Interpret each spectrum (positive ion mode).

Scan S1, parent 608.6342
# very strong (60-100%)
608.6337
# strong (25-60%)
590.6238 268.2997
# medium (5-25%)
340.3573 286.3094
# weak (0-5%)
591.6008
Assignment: Ion C40H82NO2+, likely [M+H]+ of C40H81NO2; structure open. Eluted at 8.9 min.
Peaks:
  m/z 608.6337 C40H82NO2+ precursor
  m/z 590.6238 C40H80NO+ (H2O lost)
  m/z 340.3573 C22H46NO+
  m/z 286.3094 C18H40NO+
  m/z 268.2997 C18H38N+
Ranked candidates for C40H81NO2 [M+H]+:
  N-[(2S,3R)-3-hydroxyoctadecan-2-yl]docosanamide, CCCCCCCCCCCCCCCCCCCCCC(=O)NC(C)C(O)CCCCCCCCCCCCCCC 0.30
  CCCCCCCCCCCCCCCCCCCCCC(=O)NC(CO)CCCCCCCCCCCCCCCC (in silico) 0.05
  none of these 0.65

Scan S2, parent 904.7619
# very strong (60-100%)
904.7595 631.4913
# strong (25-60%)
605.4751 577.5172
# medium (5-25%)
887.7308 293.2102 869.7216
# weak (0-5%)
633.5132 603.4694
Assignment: [M+NH4]+ of C55H98O8. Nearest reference: TG 52:4;O2; the fit is partial. Eluted at 8.9 min.
Peaks:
  m/z 904.7595 C55H102NO8+ precursor
  m/z 887.7308 C55H99O8+ (NH3 lost)
  m/z 631.4913 C39H67O6+
  m/z 605.4751 C37H65O6+
  m/z 577.5172 C37H69O4+
  m/z 293.2102 C18H29O3+

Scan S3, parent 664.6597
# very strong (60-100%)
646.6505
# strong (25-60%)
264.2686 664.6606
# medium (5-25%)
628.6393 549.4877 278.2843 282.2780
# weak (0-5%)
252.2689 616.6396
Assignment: Cer 18:1;O2/25:0, C43H85NO3, [M+H]+; ceramide by its class-specific fragments. Eluted at 9.1 min.
Peaks:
  m/z 664.6606 C43H86NO3+ precursor
  m/z 646.6505 C43H84NO2+ (H2O lost)
  m/z 628.6393 C43H82NO+ (2 H2O lost)
  m/z 282.2780 C18H36NO+
  m/z 278.2843 C19H36N+
  m/z 264.2686 C18H34N+

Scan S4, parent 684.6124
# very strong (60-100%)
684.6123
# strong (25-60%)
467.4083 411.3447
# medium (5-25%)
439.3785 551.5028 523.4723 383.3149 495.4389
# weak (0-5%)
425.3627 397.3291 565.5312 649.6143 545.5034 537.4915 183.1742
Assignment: Level 3: TG 38:0 | C41H78O6 | [M+NH4]+. Eluted at 9.1 min.
Peaks:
  m/z 684.6123 C41H82NO6+ precursor
  m/z 551.5028 C35H67O4+
  m/z 523.4723 C33H63O4+
  m/z 495.4389 C31H59O4+
  m/z 467.4083 C29H55O4+
  m/z 439.3785 C27H51O4+
  m/z 411.3447 C25H47O4+
  m/z 383.3149 C23H43O4+

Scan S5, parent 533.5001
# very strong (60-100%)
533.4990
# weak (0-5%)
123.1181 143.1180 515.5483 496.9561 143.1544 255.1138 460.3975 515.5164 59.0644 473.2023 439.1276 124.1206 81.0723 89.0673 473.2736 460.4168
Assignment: Not annotated. Eluted at 9.4 min.

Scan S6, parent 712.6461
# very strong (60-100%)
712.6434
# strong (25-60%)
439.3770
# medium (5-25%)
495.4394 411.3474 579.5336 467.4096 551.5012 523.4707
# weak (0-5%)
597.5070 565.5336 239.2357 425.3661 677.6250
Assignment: triacylglycerol; TG 40:0; C43H82O6; [M+NH4]+. Eluted at 9.5 min.
Peaks:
  m/z 712.6434 C43H86NO6+ precursor
  m/z 579.5336 C37H71O4+
  m/z 551.5012 C35H67O4+
  m/z 523.4707 C33H63O4+
  m/z 495.4394 C31H59O4+
  m/z 467.4096 C29H55O4+
  m/z 439.3770 C27H51O4+
  m/z 411.3474 C25H47O4+

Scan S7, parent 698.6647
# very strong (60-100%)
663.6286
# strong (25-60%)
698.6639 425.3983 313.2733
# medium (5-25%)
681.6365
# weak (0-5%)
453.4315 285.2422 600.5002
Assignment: Lipid: DG 16:0_24:0 (C43H84O5, [M+NH4]+). Eluted at 9.6 min.
Peaks:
  m/z 698.6639 C43H88NO5+ precursor
  m/z 681.6365 C43H85O5+ (NH3 lost)
  m/z 663.6286 C43H83O4+ (H2O + NH3 lost)
  m/z 425.3983 C27H53O3+
  m/z 313.2733 C19H37O3+

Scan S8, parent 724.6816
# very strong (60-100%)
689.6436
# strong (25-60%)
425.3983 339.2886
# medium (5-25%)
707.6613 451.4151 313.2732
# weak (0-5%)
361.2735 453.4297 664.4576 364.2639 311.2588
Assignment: Level 3: DG 18:1_24:0 | C45H86O5 | [M+NH4]+. Eluted at 9.6 min.
Peaks:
  m/z 689.6436 C45H85O4+ (H2O + NH3 lost)
  m/z 451.4151 C29H55O3+
  m/z 425.3983 C27H53O3+
  m/z 361.2735 C23H37O3+
  m/z 339.2886 C21H39O3+
  m/z 313.2732 C19H37O3+

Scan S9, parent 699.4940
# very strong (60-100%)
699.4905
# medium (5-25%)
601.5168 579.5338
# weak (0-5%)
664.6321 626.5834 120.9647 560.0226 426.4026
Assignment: Ion C37H73NaO8P+, likely [M+Na]+ of C37H73O8P; structure open. Eluted at 9.7 min.
Peaks:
  m/z 699.4905 C37H73NaO8P+ precursor
  m/z 601.5168 C37H70NaO4+ (H3PO4 lost)
  m/z 579.5338 C35H72NaO4+

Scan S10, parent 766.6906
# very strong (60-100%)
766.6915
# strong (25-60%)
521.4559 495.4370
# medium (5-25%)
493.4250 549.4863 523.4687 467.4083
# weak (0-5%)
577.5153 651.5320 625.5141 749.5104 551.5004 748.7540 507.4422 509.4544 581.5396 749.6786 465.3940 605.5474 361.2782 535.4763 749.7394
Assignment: Lipid: TG 44:1 (C47H88O6, [M+NH4]+). Eluted at 9.8 min.
Peaks:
  m/z 766.6915 C47H92NO6+ precursor
  m/z 577.5153 C37H69O4+
  m/z 551.5004 C35H67O4+
  m/z 549.4863 C35H65O4+
  m/z 523.4687 C33H63O4+
  m/z 521.4559 C33H61O4+
  m/z 509.4544 C32H61O4+
  m/z 507.4422 C32H59O4+
  m/z 495.4370 C31H59O4+
  m/z 493.4250 C31H57O4+
  m/z 467.4083 C29H55O4+

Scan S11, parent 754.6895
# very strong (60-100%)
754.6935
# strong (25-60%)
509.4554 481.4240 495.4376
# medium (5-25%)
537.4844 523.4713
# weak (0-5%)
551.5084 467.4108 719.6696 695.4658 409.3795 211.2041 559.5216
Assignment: Level 3: TG 43:0 | C46H88O6 | [M+NH4]+. Eluted at 9.9 min.
Peaks:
  m/z 754.6935 C46H92NO6+ precursor
  m/z 537.4844 C34H65O4+
  m/z 523.4713 C33H63O4+
  m/z 509.4554 C32H61O4+
  m/z 495.4376 C31H59O4+
  m/z 481.4240 C30H57O4+
  m/z 467.4108 C29H55O4+

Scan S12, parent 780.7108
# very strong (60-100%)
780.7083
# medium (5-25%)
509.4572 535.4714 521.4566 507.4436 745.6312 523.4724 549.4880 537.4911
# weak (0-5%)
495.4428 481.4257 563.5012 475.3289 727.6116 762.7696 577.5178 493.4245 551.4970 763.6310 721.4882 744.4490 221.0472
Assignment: triacylglycerol; TG 45:1; C48H90O6; [M+NH4]+. Eluted at 9.9 min.
Peaks:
  m/z 780.7083 C48H94NO6+ precursor
  m/z 577.5178 C37H69O4+
  m/z 563.5012 C36H67O4+
  m/z 549.4880 C35H65O4+
  m/z 537.4911 C34H65O4+
  m/z 535.4714 C34H63O4+
  m/z 523.4724 C33H63O4+
  m/z 521.4566 C33H61O4+
  m/z 509.4572 C32H61O4+
  m/z 507.4436 C32H59O4+
  m/z 495.4428 C31H59O4+
  m/z 493.4245 C31H57O4+
  m/z 481.4257 C30H57O4+

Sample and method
Species: Mus musculus
Study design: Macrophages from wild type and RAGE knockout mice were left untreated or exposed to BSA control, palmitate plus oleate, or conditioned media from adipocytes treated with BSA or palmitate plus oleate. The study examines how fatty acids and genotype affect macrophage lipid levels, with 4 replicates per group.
Sample metadata: method: QTOF positive mode; genotype: wild type; treatment: BSA (control); material: macrophages
Title: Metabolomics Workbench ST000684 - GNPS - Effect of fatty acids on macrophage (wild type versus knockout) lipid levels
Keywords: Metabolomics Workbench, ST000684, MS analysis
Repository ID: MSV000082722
